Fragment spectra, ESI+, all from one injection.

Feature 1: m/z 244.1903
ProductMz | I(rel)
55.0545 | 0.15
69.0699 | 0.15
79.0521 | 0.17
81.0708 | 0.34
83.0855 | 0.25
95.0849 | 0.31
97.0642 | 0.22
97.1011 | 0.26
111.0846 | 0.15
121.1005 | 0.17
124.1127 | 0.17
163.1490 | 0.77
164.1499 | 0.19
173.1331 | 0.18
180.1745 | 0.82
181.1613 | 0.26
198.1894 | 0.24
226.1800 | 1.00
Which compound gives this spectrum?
Likely formula C13H25NO3 ([M+H]+, ion C13H26NO3+). Confidence 0.94. RT 467 s.
Peak formulas, by exact mass: m/z 55.0545 C4H7+; m/z 69.0699 C5H9+; m/z 81.0708 C6H9+; m/z 83.0855 C6H11+; m/z 95.0849 C7H11+; m/z 97.0642 C6H9O+; m/z 97.1011 C7H13+; m/z 121.1005 C9H13+; m/z 124.1127 C8H14N+; m/z 163.1490 C12H19+; m/z 173.1331 C13H17+; m/z 180.1745 C12H22N+; m/z 226.1800 C13H24NO2+
Possible structures for C13H25NO3 [M+H]+ (probability): 13-amino-13-oxotridecanoic acid, NC(=O)CCCCCCCCCCCC(=O)O (in silico), p=21%; not listed, p=79%

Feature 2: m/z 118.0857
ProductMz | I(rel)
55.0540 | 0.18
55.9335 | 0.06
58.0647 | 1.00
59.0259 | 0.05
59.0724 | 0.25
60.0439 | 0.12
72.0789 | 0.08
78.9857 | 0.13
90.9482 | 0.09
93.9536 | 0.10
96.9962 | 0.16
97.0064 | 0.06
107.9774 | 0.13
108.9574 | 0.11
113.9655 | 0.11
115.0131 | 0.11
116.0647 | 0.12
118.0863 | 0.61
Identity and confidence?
The ion is C5H12NO2+. Confidence 0.99. RT 285 s.
Peak formulas, by exact mass: m/z 55.0540 C4H7+; m/z 58.0647 C3H8N+; m/z 60.0439 C2H6NO+; m/z 118.0863 precursor

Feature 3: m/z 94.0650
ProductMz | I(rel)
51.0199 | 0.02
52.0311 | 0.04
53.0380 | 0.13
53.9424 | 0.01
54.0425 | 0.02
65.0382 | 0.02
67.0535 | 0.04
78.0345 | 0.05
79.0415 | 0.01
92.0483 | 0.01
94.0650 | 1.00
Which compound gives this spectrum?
The ion is C6H8N+. Confidence 1.00. RT 635 s.
Peak formulas, by exact mass: m/z 53.0380 C4H5+; m/z 65.0382 C5H5+; m/z 67.0535 C5H7+; m/z 78.0345 C5H4N+; m/z 94.0650 precursor

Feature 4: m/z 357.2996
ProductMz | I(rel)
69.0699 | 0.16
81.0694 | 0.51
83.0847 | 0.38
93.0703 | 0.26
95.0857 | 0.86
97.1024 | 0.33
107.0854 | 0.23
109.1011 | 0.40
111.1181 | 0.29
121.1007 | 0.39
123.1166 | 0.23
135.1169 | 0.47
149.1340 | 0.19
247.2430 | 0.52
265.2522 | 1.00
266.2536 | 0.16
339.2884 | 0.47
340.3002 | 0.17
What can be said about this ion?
[M+H]+ of MG 18:1, C21H40O4; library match, given at the level the spectrum supports. RT 593 s.
Peak formulas, by exact mass: m/z 69.0699 C5H9+; m/z 81.0694 C6H9+; m/z 83.0847 C6H11+; m/z 93.0703 C7H9+; m/z 95.0857 C7H11+; m/z 107.0854 C8H11+; m/z 109.1011 C8H13+; m/z 121.1007 C9H13+; m/z 123.1166 C9H15+; m/z 135.1169 C10H15+; m/z 247.2430 C18H31+; m/z 265.2522 C18H33O+; m/z 339.2884 C21H39O3+

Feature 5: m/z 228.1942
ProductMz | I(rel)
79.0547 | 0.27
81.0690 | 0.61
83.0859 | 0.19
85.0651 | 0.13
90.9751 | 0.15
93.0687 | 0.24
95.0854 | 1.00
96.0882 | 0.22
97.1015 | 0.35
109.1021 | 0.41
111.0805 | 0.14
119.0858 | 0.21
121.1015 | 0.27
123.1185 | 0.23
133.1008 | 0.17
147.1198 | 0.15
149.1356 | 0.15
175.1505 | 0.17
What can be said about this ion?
The ion is C13H26NO2+. Confidence 1.00. RT 691 s.
Peak formulas, by exact mass: m/z 79.0547 C6H7+; m/z 81.0690 C6H9+; m/z 83.0859 C6H11+; m/z 85.0651 C5H9O+; m/z 95.0854 C7H11+; m/z 97.1015 C7H13+; m/z 109.1021 C8H13+; m/z 111.0805 C7H11O+; m/z 119.0858 C9H11+; m/z 121.1015 C9H13+; m/z 133.1008 C10H13+

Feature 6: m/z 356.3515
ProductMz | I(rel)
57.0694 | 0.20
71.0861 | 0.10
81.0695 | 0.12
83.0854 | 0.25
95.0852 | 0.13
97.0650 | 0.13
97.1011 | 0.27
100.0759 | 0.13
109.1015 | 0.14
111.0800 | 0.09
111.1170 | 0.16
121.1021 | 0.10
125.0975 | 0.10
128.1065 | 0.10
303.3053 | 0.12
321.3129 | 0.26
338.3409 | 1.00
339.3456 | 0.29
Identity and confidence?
The ion is C22H46NO2+. Confidence 1.00. RT 627 s.
Peak formulas, by exact mass: m/z 57.0694 C4H9+; m/z 71.0861 C5H11+; m/z 81.0695 C6H9+; m/z 83.0854 C6H11+; m/z 95.0852 C7H11+; m/z 97.0650 C6H9O+; m/z 97.1011 C7H13+; m/z 100.0759 C5H10NO+; m/z 109.1015 C8H13+; m/z 111.0800 C7H11O+; m/z 111.1170 C8H15+; m/z 121.1021 C9H13+; m/z 128.1065 C7H14NO+; m/z 303.3053 C22H39+; m/z 338.3409 C22H44NO+

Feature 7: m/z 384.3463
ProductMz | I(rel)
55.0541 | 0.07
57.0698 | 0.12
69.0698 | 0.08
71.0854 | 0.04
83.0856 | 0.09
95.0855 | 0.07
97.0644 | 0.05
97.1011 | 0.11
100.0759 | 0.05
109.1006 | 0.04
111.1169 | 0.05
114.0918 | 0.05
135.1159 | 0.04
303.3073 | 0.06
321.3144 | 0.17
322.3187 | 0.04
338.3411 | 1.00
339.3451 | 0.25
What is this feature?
Likely formula C23H45NO3 ([M+H]+, ion C23H46NO3+). Confidence 0.95. RT 660 s.
Peak formulas, by exact mass: m/z 55.0541 C4H7+; m/z 57.0698 C4H9+; m/z 69.0698 C5H9+; m/z 71.0854 C5H11+; m/z 83.0856 C6H11+; m/z 95.0855 C7H11+; m/z 97.0644 C6H9O+; m/z 97.1011 C7H13+; m/z 100.0759 C5H10NO+; m/z 109.1006 C8H13+; m/z 111.1169 C8H15+; m/z 114.0918 C6H12NO+; m/z 321.3144 C22H41O+; m/z 338.3411 C22H44NO+

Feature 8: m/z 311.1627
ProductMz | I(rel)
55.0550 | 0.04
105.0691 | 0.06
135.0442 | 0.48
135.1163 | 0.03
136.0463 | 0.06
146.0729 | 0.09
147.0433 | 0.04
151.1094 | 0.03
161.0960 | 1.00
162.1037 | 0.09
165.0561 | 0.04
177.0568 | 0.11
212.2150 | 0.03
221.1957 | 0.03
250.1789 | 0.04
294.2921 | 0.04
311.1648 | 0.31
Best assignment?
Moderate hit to Avobenzone, COc1ccc(C(=O)CC(=O)c2ccc(C(C)(C)C)cc2)cc1; C20H22O3 as [M+H]+. The formula is firmer than the structure. RT 644 s.
Peak formulas, by exact mass: m/z 105.0691 C8H9+; m/z 135.0442 C8H7O2+; m/z 147.0433 C9H7O2+; m/z 161.0960 C11H13O+; m/z 311.1648 precursor

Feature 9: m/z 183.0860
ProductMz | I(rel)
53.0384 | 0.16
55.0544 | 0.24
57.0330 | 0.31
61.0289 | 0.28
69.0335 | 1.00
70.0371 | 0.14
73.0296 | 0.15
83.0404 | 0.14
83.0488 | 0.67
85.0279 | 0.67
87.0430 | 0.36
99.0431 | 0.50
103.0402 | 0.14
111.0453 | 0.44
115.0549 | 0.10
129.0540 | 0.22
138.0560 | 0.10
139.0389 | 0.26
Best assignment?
Level 3: C6H14O6 | [M+H]+ | Mannitol or isomer | OCC(O)C(O)C(O)C(O)CO. RT 50 s.
Peak formulas, by exact mass: m/z 53.0384 C4H5+; m/z 55.0544 C4H7+; m/z 57.0330 C3H5O+; m/z 61.0289 C2H5O2+; m/z 69.0335 C4H5O+; m/z 83.0488 C5H7O+; m/z 85.0279 C4H5O2+; m/z 99.0431 C5H7O2+; m/z 129.0540 C6H9O3+

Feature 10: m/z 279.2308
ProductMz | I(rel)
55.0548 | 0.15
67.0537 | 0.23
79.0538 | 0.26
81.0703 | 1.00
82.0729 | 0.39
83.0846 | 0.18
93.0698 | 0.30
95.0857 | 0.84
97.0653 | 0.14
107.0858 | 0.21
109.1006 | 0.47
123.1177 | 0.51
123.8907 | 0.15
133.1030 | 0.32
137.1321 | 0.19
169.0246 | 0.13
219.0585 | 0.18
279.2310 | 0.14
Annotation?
The ion is C18H31O2+. Confidence 1.00. RT 624 s.
Peak formulas, by exact mass: m/z 55.0548 C4H7+; m/z 67.0537 C5H7+; m/z 79.0538 C6H7+; m/z 81.0703 C6H9+; m/z 83.0846 C6H11+; m/z 93.0698 C7H9+; m/z 95.0857 C7H11+; m/z 97.0653 C6H9O+; m/z 107.0858 C8H11+; m/z 109.1006 C8H13+; m/z 123.1177 C9H15+; m/z 137.1321 C10H17+; m/z 279.2310 precursor

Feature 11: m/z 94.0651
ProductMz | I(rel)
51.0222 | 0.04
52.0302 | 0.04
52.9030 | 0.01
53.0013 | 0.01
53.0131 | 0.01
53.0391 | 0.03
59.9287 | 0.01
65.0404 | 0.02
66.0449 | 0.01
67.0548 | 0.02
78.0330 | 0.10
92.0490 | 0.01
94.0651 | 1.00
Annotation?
Likely formula C6H7N ([M+H]+, ion C6H8N+). Likely class: Pyridines and derivatives. Confidence 0.79. RT 676 s.
Peak formulas, by exact mass: m/z 51.0222 C4H3+; m/z 53.0391 C4H5+; m/z 67.0548 C5H7+; m/z 78.0330 C5H4N+; m/z 94.0651 precursor
Possible structures (probability): 2-Methylpyridine, Cc1ccccn1 as [M+H]+, p=22%; 4-Methylpyridine, Cc1ccncc1 as [M+H]+, p=22%; N-Methylpyridinium, C[n+]1ccccc1 as [M]+, p=9%; 3-Methylpyridine, Cc1cccnc1 as [M+H]+, p=8%; not listed, p=39%

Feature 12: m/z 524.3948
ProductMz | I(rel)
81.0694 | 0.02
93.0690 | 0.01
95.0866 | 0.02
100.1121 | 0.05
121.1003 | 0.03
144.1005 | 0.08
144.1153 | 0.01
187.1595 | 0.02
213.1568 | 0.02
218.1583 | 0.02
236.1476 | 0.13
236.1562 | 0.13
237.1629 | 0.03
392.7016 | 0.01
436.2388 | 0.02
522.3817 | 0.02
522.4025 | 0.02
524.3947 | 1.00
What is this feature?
LDGTS 20:3, C30H53NO6, [M+H]+; lyso-DGTS or lyso-DGTA betaine lipid by its class-specific fragments. The chain is known only by its carbons and double bonds. RT 557 s.
Peak formulas, by exact mass: m/z 81.0694 C6H9+; m/z 93.0690 C7H9+; m/z 100.1121 C6H14N+; m/z 121.1003 C9H13+; m/z 236.1562 C18H20+•; m/z 237.1629 C18H21+; m/z 524.3947 precursor

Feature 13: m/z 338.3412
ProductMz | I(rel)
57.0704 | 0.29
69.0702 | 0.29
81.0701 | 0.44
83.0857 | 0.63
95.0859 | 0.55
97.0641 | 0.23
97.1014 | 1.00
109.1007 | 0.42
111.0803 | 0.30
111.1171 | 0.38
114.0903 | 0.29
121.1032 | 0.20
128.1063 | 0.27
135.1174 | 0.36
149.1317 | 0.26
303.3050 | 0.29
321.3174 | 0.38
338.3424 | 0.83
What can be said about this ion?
The ion is C22H44NO+. Confidence 1.00. RT 630 s.
Peak formulas, by exact mass: m/z 57.0704 C4H9+; m/z 69.0702 C5H9+; m/z 81.0701 C6H9+; m/z 83.0857 C6H11+; m/z 95.0859 C7H11+; m/z 97.0641 C6H9O+; m/z 97.1014 C7H13+; m/z 109.1007 C8H13+; m/z 111.0803 C7H11O+; m/z 111.1171 C8H15+; m/z 128.1063 C7H14NO+; m/z 135.1174 C10H15+; m/z 149.1317 C11H17+; m/z 303.3050 C22H39+; m/z 338.3424 precursor

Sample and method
Organism or sample type: Dictyotales
Acquired on: UHPLC-ESI-MS qTof
Study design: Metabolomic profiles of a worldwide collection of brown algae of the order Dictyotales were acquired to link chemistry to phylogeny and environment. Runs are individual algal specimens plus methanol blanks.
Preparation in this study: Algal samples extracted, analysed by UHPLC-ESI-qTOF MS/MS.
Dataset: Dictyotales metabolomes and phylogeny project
